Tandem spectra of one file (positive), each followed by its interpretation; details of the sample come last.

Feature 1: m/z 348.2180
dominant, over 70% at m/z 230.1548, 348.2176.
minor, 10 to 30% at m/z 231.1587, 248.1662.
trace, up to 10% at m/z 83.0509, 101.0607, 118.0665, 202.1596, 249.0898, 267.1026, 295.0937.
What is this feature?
Composition C20H30NO4+; not identified further. Confidence 0.99. Observed at 230 s.
Assigned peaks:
  348.2176: C20H30NO4+ (precursor)
  248.1662: C15H22NO2+
  230.1548: C15H20NO+
  202.1596: C14H20N+
  118.0665: C8H8N+
  101.0607: C5H9O2+

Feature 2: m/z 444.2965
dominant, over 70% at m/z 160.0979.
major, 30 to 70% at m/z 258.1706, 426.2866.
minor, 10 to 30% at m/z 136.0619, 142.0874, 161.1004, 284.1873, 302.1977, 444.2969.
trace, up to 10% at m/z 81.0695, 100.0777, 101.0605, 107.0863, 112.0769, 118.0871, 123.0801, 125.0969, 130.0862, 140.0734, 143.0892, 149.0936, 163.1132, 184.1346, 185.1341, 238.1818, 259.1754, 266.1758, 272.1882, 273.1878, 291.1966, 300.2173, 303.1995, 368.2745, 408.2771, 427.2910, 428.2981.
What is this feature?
Formula C23H41NO7 ([M+H]+), rings plus double bonds: 4. No structure assigned. Observed at 247 s.
Assigned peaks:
  444.2969: C23H42NO7+ (precursor)
  426.2866: C23H40NO6+
  408.2771: C23H38NO5+
  302.1977: C15H28NO5+
  284.1873: C15H26NO4+
  272.1882: C14H26NO4+
  266.1758: C15H24NO3+
  258.1706: C13H24NO4+
  184.1346: C10H18NO2+
  163.1132: C11H15O+
  160.0979: C7H14NO3+
  142.0874: C7H12NO2+
  136.0619: C4H10NO4+
  130.0862: C6H12NO2+
  125.0969: C8H13O+
  118.0871: C5H12NO2+
  112.0769: C6H10NO+
  107.0863: C8H11+
  101.0605: C5H9O2+

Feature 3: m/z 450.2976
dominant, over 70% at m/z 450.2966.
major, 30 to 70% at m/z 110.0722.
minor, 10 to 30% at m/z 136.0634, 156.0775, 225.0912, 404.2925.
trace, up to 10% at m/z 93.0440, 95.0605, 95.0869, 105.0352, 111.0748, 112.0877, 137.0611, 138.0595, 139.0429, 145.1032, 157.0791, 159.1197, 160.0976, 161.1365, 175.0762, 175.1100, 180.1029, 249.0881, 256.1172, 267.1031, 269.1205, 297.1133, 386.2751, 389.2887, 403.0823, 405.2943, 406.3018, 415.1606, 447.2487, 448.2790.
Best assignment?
Composition C24H40N3O5+; not identified further. Likely class: Carboxylic acids and derivatives. Confidence 0.92. Observed at 254 s.
Assigned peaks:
  450.2966: C24H40N3O5+ (precursor)
  404.2925: C23H38N3O3+
  249.0881: C12H13N2O4+
  225.0912: C13H11N3O+•
  180.1029: C10H14NO2+
  175.0762: C11H11O2+
  160.0976: C7H14NO3+
  156.0775: C6H10N3O2+
  145.1032: C11H13+
  137.0611: C8H9O2+
  136.0634: C7H8N2O+•
  112.0877: C5H10N3+
  110.0722: C5H8N3+
  105.0352: C7H5O+
  95.0869: C7H11+
  95.0605: C5H7N2+

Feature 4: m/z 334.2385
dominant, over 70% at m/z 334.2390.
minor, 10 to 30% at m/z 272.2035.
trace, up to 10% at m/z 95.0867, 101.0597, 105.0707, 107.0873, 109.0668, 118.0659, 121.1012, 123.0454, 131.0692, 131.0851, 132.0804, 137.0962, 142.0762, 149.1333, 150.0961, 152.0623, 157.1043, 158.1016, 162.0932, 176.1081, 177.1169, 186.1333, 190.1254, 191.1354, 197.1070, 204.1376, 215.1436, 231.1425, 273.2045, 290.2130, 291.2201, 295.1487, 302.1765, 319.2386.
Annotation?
Composition C20H32NO3+; not identified further. Confidence 0.97. Observed at 256 s.
Assigned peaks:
  334.2390: C20H32NO3+ (precursor)
  291.2201: C18H29NO2+•
  290.2130: C18H28NO2+
  272.2035: C18H26NO+
  215.1436: C15H19O+
  177.1169: C11H15NO+•
  176.1081: C11H14NO+
  162.0932: C10H12NO+
  152.0623: C12H8+•
  149.1333: C11H17+
  137.0962: C9H13O+
  121.1012: C9H13+
  118.0659: C8H8N+
  105.0707: C8H9+
  101.0597: C5H9O2+
  95.0867: C7H11+

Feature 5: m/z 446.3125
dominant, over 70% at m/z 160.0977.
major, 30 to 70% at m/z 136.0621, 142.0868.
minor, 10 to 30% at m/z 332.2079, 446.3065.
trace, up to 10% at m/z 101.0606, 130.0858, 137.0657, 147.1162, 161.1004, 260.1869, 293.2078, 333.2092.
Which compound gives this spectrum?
Tentative composition C23H44NO7+. Confidence 0.54. Observed at 261 s.
Assigned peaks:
  332.2079: C16H30NO6+
  260.1869: C13H26NO4+
  160.0977: C7H14NO3+
  142.0868: C7H12NO2+
  136.0621: C4H10NO4+
  101.0606: C5H9O2+
Candidates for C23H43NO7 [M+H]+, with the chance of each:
  CCC1CCC(C)C(OC2C(C)CC(C)C(OC3OCC(C)(O)C(NC)C3O)C2O)O1 0.33
  not listed 0.67

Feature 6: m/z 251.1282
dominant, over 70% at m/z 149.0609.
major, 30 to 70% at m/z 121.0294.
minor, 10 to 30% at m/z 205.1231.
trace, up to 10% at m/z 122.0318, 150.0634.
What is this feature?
Ion C14H19O4+, likely [M+H]+ of C14H18O4; structure open. Likely class: Organooxygen compounds. Confidence 0.98. Observed at 289 s.
Assigned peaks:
  205.1231: C13H17O2+
  149.0609: C9H9O2+
  121.0294: C7H5O2+

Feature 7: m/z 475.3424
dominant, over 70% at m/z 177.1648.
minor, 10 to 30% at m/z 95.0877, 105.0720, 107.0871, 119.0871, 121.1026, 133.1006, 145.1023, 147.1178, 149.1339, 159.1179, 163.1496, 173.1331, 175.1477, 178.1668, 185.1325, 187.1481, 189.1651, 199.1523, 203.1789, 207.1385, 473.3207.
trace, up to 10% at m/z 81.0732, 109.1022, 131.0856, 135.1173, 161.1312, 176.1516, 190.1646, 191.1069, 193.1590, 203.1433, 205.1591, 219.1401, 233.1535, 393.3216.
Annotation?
Ion C29H47O5+, likely [M+H]+ of C29H46O5; structure open. Confidence 0.92. Observed at 304 s.
Assigned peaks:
  219.1401: C14H19O2+
  207.1385: C13H19O2+
  205.1591: C14H21O+
  193.1590: C13H21O+
  189.1651: C14H21+
  177.1648: C13H21+
  173.1331: C13H17+
  163.1496: C12H19+
  159.1179: C12H15+
  149.1339: C11H17+
  147.1178: C11H15+
  145.1023: C11H13+
  135.1173: C10H15+
  131.0856: C10H11+
  121.1026: C9H13+
  119.0871: C9H11+
  109.1022: C8H13+
  107.0871: C8H11+

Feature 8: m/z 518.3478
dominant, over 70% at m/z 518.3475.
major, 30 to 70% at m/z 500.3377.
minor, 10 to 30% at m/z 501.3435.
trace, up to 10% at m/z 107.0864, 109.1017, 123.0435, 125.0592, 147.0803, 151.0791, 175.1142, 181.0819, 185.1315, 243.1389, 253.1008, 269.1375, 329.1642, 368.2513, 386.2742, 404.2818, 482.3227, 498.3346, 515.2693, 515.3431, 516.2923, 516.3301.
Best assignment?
Unassigned. Observed at 309 s.

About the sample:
Sample origin: Ceratotherium simum simum
Instrument: maXis
Study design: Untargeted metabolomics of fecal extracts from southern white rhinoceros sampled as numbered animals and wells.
This injection: method: C18 RP-UHPLC, positive mode, Bruker maXis Impact; material: feces; extract: methanol
Data set: SD Zoo - TheWilds - Maxis
